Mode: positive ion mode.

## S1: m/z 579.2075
strong (>30%): 167.070 [C9H11O3+] 387.143 [C21H23O7+] 417.154 [C22H25O8+] 579.205 [C28H35O13+ precursor]
medium (5-30%): 94.013 122.104 151.807 173.059 [C11H9O2+] 181.049 [C9H9O4+] 233.081 [C13H13O4+] 235.098 [C13H15O4+] 285.075 [C16H13O5+] 335.403 526.222
Interpretation: Ion formula C28H35O13+; adduct and structure open. Class: Lignan glycosides. Estimated probability 1.00. It comes off at 248 s.

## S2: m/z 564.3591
strong (>30%): 89.060 [C4H9O2+ from *CCOCCO] 133.086 [C6H13O3+ from *CCOCCOCCO] 177.112 [C8H17O4+ from *CCOCCOCCOCCO]
medium (5-30%): 87.044 [C4H7O2+] 221.138 [C10H21O5+ from *CCOCCOCCOCCOCCO] 547.332 [C24H51O13+]
Interpretation: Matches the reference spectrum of dodecaethylene glycol. Formula C24H50O13, ion [M+NH4]+, structure O(CCOCCOCCOCCOCCO)CCOCCOCCOCCOCCOCCOCCO. It comes off at 251 s.

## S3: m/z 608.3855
strong (>30%): 89.060 [C4H9O2+] 133.086 [C6H13O3+]
medium (5-30%): 87.045 [C4H7O2+] 131.070 177.112 [C8H17O4+] 335.394 591.358
Interpretation: Level 3: C26H54O14 | [M+NH4]+ | HO-PEG13-OH or isomer | OCCOCCOCCOCCOCCOCCOCCOCCOCCOCCOCCOCCOCCO. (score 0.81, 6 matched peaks). It comes off at 255 s.

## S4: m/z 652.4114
strong (>30%): 89.060 [C4H9O2+] 133.086 [C6H13O3+]
medium (5-30%): 87.044 [C4H7O2+] 177.112 [C8H17O4+] 635.384
weak (<5%): 131.071 [C6H11O3+] 335.397
Interpretation: [M+NH4]+ of C28H58O15. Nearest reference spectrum HO-PEG14-OH, O(CCOCCOCCOCCOCCOCCOCCO)CCOCCOCCOCCOCCOCCOCCO; the fit is partial, so an isomer is as likely. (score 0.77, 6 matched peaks). It comes off at 261 s.

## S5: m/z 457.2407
strong (>30%): 203.052 [C6H12NaO6+] 457.241 [C21H38NaO9+ precursor]
medium (5-30%): 277.177 [C15H26NaO3+] 279.193 [C15H28NaO3+]
weak (<5%): 207.136 [C11H20NaO2+]
Interpretation: C21H38NaO9+; most likely C21H38O9 as [M+Na]+. No structure assigned. Class: Prenol lipids. Estimated probability 0.99. It comes off at 262 s.

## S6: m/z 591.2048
strong (>30%): 591.205 [C27H36NaO13+ precursor]
medium (5-30%): 250.081 [C11H15NaO5+•] 529.208 [C26H34NaO10+]
weak (<5%): 140.045 142.122 185.042 [C6H10NaO5+] 189.051 195.045 [C13H7O2+] 335.415 411.142 [C21H24NaO7+] 531.185 [C25H32NaO11+]
Interpretation: C27H36NaO13+; most likely C27H36O13 as [M+Na]+. No structure assigned. Estimated probability 0.97. It comes off at 275 s.

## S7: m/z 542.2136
strong (>30%): 166.086 [C9H12NO2+] 359.123 [C18H19N2O6+] 464.181 [C25H26N3O6+] 492.177 [C26H26N3O7+]
medium (5-30%): 138.091 [C8H12NO+] 313.121 327.098 [C17H15N2O5+] 335.398 339.097 [C18H15N2O5+] 371.124 [C19H19N2O6+] 446.170 [C25H24N3O5+] 466.199 506.190 [C27H28N3O7+] 524.204 [C27H30N3O8+]
Interpretation: C27H32N3O9+; most likely C27H31N3O9 as [M+H]+. No structure assigned. Estimated probability 0.96. It comes off at 285 s.

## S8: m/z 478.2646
strong (>30%): 121.101 [C9H13+] 177.164 [C13H21+]
medium (5-30%): 95.086 [C7H11+] 105.019 [C3H5O4+] 107.086 [C8H11+] 127.039 [C6H7O3+] 135.117 [C10H15+] 137.132 [C10H17+] 195.174 [C13H23O+]
weak (<5%): 149.133 [C11H17+]
Interpretation: C22H40NO10+; most likely C22H36O10 as [M+NH4]+. No structure assigned. Estimated probability 0.97. It comes off at 289 s.

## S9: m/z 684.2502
strong (>30%): 205.086 [C12H13O3+]
medium (5-30%): 85.029 [C4H5O2+] 127.039 [C6H7O3+] 145.049 [C6H9O4+] 167.070 [C9H11O3+] 173.060 [C11H9O2+] 217.086 [C13H13O3+] 235.096 [C13H15O4+] 247.097 [C14H15O4+] 265.107 [C14H17O5+] 330.108 [C18H18O6+•] 351.121 383.148 [C22H23O6+] 401.159 [C22H25O7+]
Interpretation: C31H42NO16+; most likely C31H38O16 as [M+NH4]+. No structure assigned. Estimated probability 0.99. It comes off at 293 s.
Possible structures for C31H38O16 [M+NH4]+ (probability): 0.22 COc1cc(C2OCC3C(c4cc(OC)c(OC5OC(COC(=O)CC(=O)O)C(O)C(O)C5O)c(OC)c4)OCC23)cc(OC)c1O (in silico) | 0.78 other

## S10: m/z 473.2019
strong (>30%): 85.029 [C4H5O2+] 123.081 [C8H11O+] 127.039 [C6H7O3+] 225.148 [C13H21O3+]
medium (5-30%): 97.029 [C5H5O2+] 105.019 [C3H5O4+] 109.029 [C6H5O2+] 109.065 [C7H9O+] 145.050 [C6H9O4+] 159.029 [C6H7O5+] 167.107 [C10H15O2+] 181.122 [C11H17O2+] 207.138 [C13H19O2+] 231.050 [C9H11O7+]
Interpretation: Ion formula C22H33O11+; adduct and structure open. Estimated probability 0.99. It comes off at 296 s.

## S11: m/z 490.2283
strong (>30%): 123.081 [C8H11O+] 225.148 [C13H21O3+]
medium (5-30%): 85.029 [C4H5O2+] 97.029 [C5H5O2+] 105.019 [C3H5O4+] 109.029 [C6H5O2+] 127.039 [C6H7O3+] 145.050 [C6H9O4+] 159.029 [C6H7O5+] 181.122 [C11H17O2+] 207.138 [C13H19O2+] 231.050 [C9H11O7+]
weak (<5%): 109.065 [C7H9O+]
Interpretation: C22H36NO11+; most likely C22H32O11 as [M+NH4]+. No structure assigned. Estimated probability 0.98. It comes off at 296 s.

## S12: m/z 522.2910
strong (>30%): 81.070 [C6H9+] 109.101 [C8H13+] 119.086 [C9H11+] 127.112 [C8H15O+] 133.101 [C10H13+] 135.117 [C10H15+] 203.179 [C15H23+] 221.190 [C15H25O+]
medium (5-30%): 71.050 [C4H7O+] 105.019 [C3H5O4+] 105.070 [C8H9+] 123.117 [C9H15+] 143.106 [C8H15O2+] 147.117 [C11H15+]
Interpretation: C24H44NO11+; most likely C24H40O11 as [M+NH4]+. No structure assigned. Estimated probability 0.95. It comes off at 307 s.

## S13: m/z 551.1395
strong (>30%): 137.060 [C8H9O2+] 303.086 [C16H15O6+]
medium (5-30%): 83.879 85.029 [C4H5O2+] 127.039 [C6H7O3+] 151.039 [C8H7O3+] 153.017 186.866 193.968 303.050 [C15H11O7+] 429.023
weak (<5%): 190.948
Interpretation: Ion formula C25H27O14+; adduct and structure open. Estimated probability 0.98. It comes off at 314 s.
Possible structures for C25H26O14 [M+H]+ (probability): 0.28 COc1cc(C2Oc3cc(O)cc(O)c3C=C2OC2OC(COC(=O)CC(=O)O)C(O)C(O)C2O)ccc1O | 0.03 COc1ccc(C2COc3cc(OC4OC(COC(=O)CC(=O)O)C(O)C(O)C4O)cc(O)c3C2=O)c(O)c1 (in silico) | 0.69 other

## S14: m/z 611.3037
strong (>30%): 287.037 [C9H12NaO9+] 289.052 [C9H14NaO9+] 345.240 [C20H34NaO3+] 593.291 [C29H46NaO11+] 611.304 [C29H48NaO12+ precursor]
medium (5-30%): 243.047 [C8H12NaO7+] 245.063 [C8H14NaO7+] 327.227 329.245 [C20H34NaO2+] 347.254 [C20H36NaO3+] 356.071 [C13H17NaO10+•] 363.247 549.303 [C28H46NaO9+] 567.309
Interpretation: C29H48NaO12+; most likely C29H48O12 as [M+Na]+. No structure assigned. Class: Prenol lipids. Estimated probability 0.93. It comes off at 317 s.

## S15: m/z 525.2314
strong (>30%): 289.053 [C9H14NaO9+] 525.230 [C24H38NaO11+ precursor]
medium (5-30%): 259.167 [C15H24NaO2+] 277.177 [C15H26NaO3+] 287.038 [C9H12NaO9+] 481.240 [C23H38NaO9+]
weak (<5%): 245.063 [C8H14NaO7+] 261.183 [C15H26NaO2+]
Interpretation: C24H38NaO11+; most likely C24H38O11 as [M+Na]+. No structure assigned. Estimated probability 0.95. It comes off at 319 s.

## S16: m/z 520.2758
strong (>30%): 167.143 [C11H19O+] 219.175 [C15H23O+]
medium (5-30%): 71.050 [C4H7O+] 95.086 [C7H11+] 121.102 [C9H13+] 125.096 [C8H13O+] 133.101 [C10H13+] 143.106 [C8H15O2+] 145.101 [C11H13+] 147.117 [C11H15+] 149.133 [C11H17+] 159.117 [C12H15+] 201.164 [C15H21+] 237.185 [C15H25O2+]
Interpretation: C24H42NO11+; most likely C24H38O11 as [M+NH4]+. No structure assigned. Estimated probability 0.93. It comes off at 324 s.

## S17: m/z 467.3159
strong (>30%): 421.309 [C29H41O2+] 449.305 [C30H41O3+] 467.316 [C30H43O4+ precursor]
medium (5-30%): 95.086 [C7H11+] 145.101 [C11H13+] 161.132 [C12H17+] 173.133 [C13H17+] 187.148 [C14H19+] 199.148 [C15H19+] 201.163 [C15H21+] 217.158 [C15H21O+] 229.159 [C16H21O+] 233.154 [C15H21O2+] 403.300 [C29H39O+]
Interpretation: Ion formula C30H43O4+; adduct and structure open. Estimated probability 1.00. It comes off at 326 s.

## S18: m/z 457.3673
strong (>30%): 95.086 [C7H11+] 109.101 [C8H13+] 135.117 [C10H15+] 149.133 [C11H17+] 161.132 [C12H17+] 163.148 [C12H19+] 175.148 [C13H19+] 189.164 [C14H21+] 203.179 [C15H23+] 207.175 [C14H23O+] 421.346 [C30H45O+] 439.357 [C30H47O2+] 457.368 [C30H49O3+ precursor]
medium (5-30%): 427.356 [C29H47O2+]
Interpretation: Ion formula C30H49O3+; adduct and structure open. Estimated probability 1.00. It comes off at 330 s.

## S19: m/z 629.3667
strong (>30%): 95.086 [C7H11+] 109.101 [C8H13+] 149.133 [C11H17+] 161.132 [C12H17+] 189.164 [C14H21+] 201.164 [C15H21+] 203.179 [C15H23+] 435.327 [C30H43O2+] 453.336 [C30H45O3+]
medium (5-30%): 135.117 [C10H15+] 173.132 [C13H17+] 175.148 [C13H19+] 187.148 [C14H19+] 233.154 [C15H21O2+]
Interpretation: Ion formula C36H53O9+; adduct and structure open. Estimated probability 0.97. It comes off at 335 s.

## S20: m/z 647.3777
strong (>30%): 95.086 [C7H11+] 109.102 [C8H13+] 149.133 [C11H17+] 161.132 [C12H17+] 177.163 [C13H21+] 189.164 [C14H21+] 191.179 [C14H23+] 201.164 [C15H21+] 203.179 [C15H23+] 233.153 [C15H21O2+] 247.169 [C16H23O2+] 435.325 [C30H43O2+] 453.336 [C30H45O3+]
medium (5-30%): 187.148 [C14H19+]
Interpretation: Ion formula C36H55O10+; adduct and structure open. Estimated probability 1.00. It comes off at 336 s.

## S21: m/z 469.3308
strong (>30%): 173.132 [C13H17+] 187.148 [C14H19+] 201.164 [C15H21+] 233.154 247.169 [C16H23O2+] 405.315 [C29H41O+] 423.326 [C29H43O2+] 451.320 [C30H43O3+] 469.331 [C30H45O4+ precursor]
medium (5-30%): 107.086 [C8H11+] 147.117 [C11H15+] 159.117 [C12H15+] 161.132 [C12H17+] 175.148 [C13H19+]
Interpretation: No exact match. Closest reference: Asiatic Acid, CC1CCC2(C(=O)O)CCC3(C)C(=CCC4C5(C)CC(O)C(O)C(C)(CO)C5CCC43C)C2C1C ([M+H-H2O]+ 471.3469), shifted by -2.0157 (-H2). Ion formula C30H45O4+. Treat the relationship as a lead only. It comes off at 339 s.

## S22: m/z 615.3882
strong (>30%): 95.086 [C7H11+] 109.102 [C8H13+] 141.018 [C6H5O4+] 147.117 [C11H15+] 161.133 [C12H17+] 175.148 [C13H19+] 177.164 [C13H21+] 189.164 [C14H21+] 201.163 [C15H21+] 203.179 [C15H23+] 217.195 [C16H25+] 337.290 395.332 421.347 [C30H45O+]
Interpretation: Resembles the [M+H]+ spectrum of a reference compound (CC(=O)OCC1(C)C(OC(C)=O)CCC2(C)CC3CCC4=C(CC(=O)C5C4(C)CCC(OC(C)=O)C5(C)C)CC3(C)CC21, m/z 599.3942); the precursor differs by +O. Formula C36H54O8, [M+H]+. Treat the relationship as a lead only. It comes off at 348 s.

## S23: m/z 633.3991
strong (>30%): 95.086 [C7H11+] 163.148 [C12H19+] 175.149 [C13H19+] 177.163 [C13H21+] 187.148 [C14H19+] 189.164 [C14H21+] 201.164 [C15H21+] 203.179 [C15H23+] 215.180 [C16H23+] 219.174 [C15H23O+] 383.330 [C27H43O+] 421.346 [C30H45O+] 439.358 [C30H47O2+] 579.371 [C36H51O6+]
Interpretation: Ion formula C36H57O9+; adduct and structure open. Estimated probability 1.00. It comes off at 378 s.

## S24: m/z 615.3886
strong (>30%): 141.018 [C6H5O4+] 203.180 [C15H23+] 421.345 [C30H45O+] 615.389 [C36H55O8+ precursor]
medium (5-30%): 95.086 [C7H11+] 109.102 [C8H13+] 161.132 [C12H17+] 187.148 [C14H19+] 189.164 [C14H21+] 201.164 [C15H21+] 215.180 [C16H23+] 217.195 [C16H25+] 439.352 597.378 [C36H53O7+]
Interpretation: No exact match. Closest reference: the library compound, CC(=O)OCC1(C)C(OC(C)=O)CCC2(C)CC3CCC4=C(CC(=O)C5C4(C)CCC(OC(C)=O)C5(C)C)CC3(C)CC21 ([M+H]+ 599.3942), shifted by +15.9949 (+O). That gives C36H54O8 ([M+H]+). Likely change: an extra oxygen (hydroxylated or oxidized form). The formula is firmer than the structure. It comes off at 396 s.

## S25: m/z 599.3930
strong (>30%): 95.086 [C7H11+] 109.101 [C8H13+] 135.117 [C10H15+] 175.148 [C13H19+] 177.164 [C13H21+] 189.164 [C14H21+] 201.164 [C15H21+] 203.179 [C15H23+] 215.180 [C16H23+] 217.195 [C16H25+] 229.195 [C17H25+] 405.352 [C30H45+] 423.362 [C30H47O+] 599.395 [C36H55O7+ precursor]
Interpretation: Ion formula C36H55O7+; adduct and structure open. Estimated probability 1.00. It comes off at 398 s.

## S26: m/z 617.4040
strong (>30%): 95.086 [C7H11+] 109.102 [C8H13+] 135.117 [C10H15+] 149.133 [C11H17+] 163.148 [C12H19+] 175.147 177.163 [C13H21+] 189.164 [C14H21+] 191.180 [C14H23+] 201.164 [C15H21+] 203.179 [C15H23+] 217.195 [C16H25+] 229.195 [C17H25+] 423.362 [C30H47O+]
Interpretation: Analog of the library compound (CC(=O)OCC1(C)C(OC(C)=O)CCC2(C)CC3CCC4C(=CC(=O)C5C(C)(C)C(OC(C)=O)CCC45C)CC3(C)CC21); mass difference +18.0106, +H2O. That gives C36H57O8+. Suggests water added: a hydrated form, or a less dehydrated ion of the same compound. The formula is firmer than the structure. It comes off at 399 s.

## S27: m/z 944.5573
strong (>30%): 85.029 [C4H5O2+] 129.055 [C6H9O3+] 147.065 [C6H11O4+] 407.367 [C30H47+] 425.378 [C30H49O+]
medium (5-30%): 71.050 [C4H7O+] 111.044 [C6H7O2+] 141.018 [C6H5O4+] 159.029 [C6H7O5+] 163.060 [C6H11O5+] 177.164 [C13H21+] 191.179 [C14H23+] 203.179 [C15H23+] 205.195 [C15H25+]
Interpretation: C48H78O17, [M+NH4]+, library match (level 2). SMILES CC1OC(OC2C(OC3C(OC4CCC5(C)C(CCC6(C)C5CC=C5C7CC(C)(C)CC(O)C7(C)CCC56C)C4(C)C)OC(C(=O)O)C(O)C3O)OC(CO)C(O)C2O)C(O)C(O)C1O A positional isomer or stereoisomer could give the same spectrum. (Lipids and lipid-like molecules / Prenol lipids). It comes off at 410 s.

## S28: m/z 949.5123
strong (>30%): 507.132 [C18H28NaO15+] 949.513 [C48H78NaO17+ precursor]
medium (5-30%): 331.100 [C12H20NaO9+] 415.122 445.131 [C17H26NaO12+] 463.140 [C26H23O8+] 489.121 525.144
weak (<5%): 379.085 [C12H20NaO12+] 391.119 [C23H19O6+] 427.121 [C17H24NaO11+] 525.217
Interpretation: Level 3: C48H78O17 | [M+Na]+ | CC1(C)C(OC2OC(C(=O)O)C(O)C(O)C2OC2OC(CO)C(O)C(O)C2OC2OC(C)C(O)C(O)C2O)CCC2(C)C1CCC1(C)C2CC=C2C3CC(C)(C)CC(O)C3(C)CCC21C or isomer. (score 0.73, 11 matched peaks). It comes off at 410 s.

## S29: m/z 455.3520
strong (>30%): 175.148 [C13H19+] 201.163 [C15H21+] 215.180 [C16H23+] 437.341 [C30H45O2+]
medium (5-30%): 119.086 [C9H11+] 163.148 [C12H19+] 177.164 [C13H21+] 187.148 [C14H19+] 189.164 [C14H21+] 203.180 [C15H23+] 205.159 [C14H21O+] 221.154 [C14H21O2+] 419.330 [C30H43O+] 455.352 [C30H47O3+ precursor]
Interpretation: Ion formula C30H47O3+; adduct and structure open. Estimated probability 1.00. It comes off at 419 s.
Possible structures for C30H46O3 [M+H]+ (probability): 0.27 Betulonic acid, C=C(C)C1CCC2(C(=O)O)CCC3(C)C(CCC4C5(C)CCC(=O)C(C)(C)C5CCC43C)C12 | 0.08 Melilotigenin B, CC1(C)CC(=O)C2(C)CCC3(C)C(=CCC4C5(C)CCC(=O)C(C)(CO)C5CCC43C)C2C1 | 0.65 other

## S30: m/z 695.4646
strong (>30%): 597.488 [C39H65O4+]
medium (5-30%): 67.055 [C5H7+] 81.071 [C6H9+] 95.086 [C7H11+] 121.101 [C9H13+] 137.133 [C10H17+] 148.153 149.133 [C11H17+] 261.222 [C18H29O+] 317.248 [C21H33O2+] 335.256 337.274 [C21H37O3+] 587.213 685.474
Interpretation: C39H68O8P+; most likely C39H67O8P as [M+H]+. No structure assigned. Class: Glycerophospholipids. Estimated probability 0.95. It comes off at 450 s.

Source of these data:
Source given for the study: Viridiplantae
Mass spectrometer: Orbitrap Fusion
Study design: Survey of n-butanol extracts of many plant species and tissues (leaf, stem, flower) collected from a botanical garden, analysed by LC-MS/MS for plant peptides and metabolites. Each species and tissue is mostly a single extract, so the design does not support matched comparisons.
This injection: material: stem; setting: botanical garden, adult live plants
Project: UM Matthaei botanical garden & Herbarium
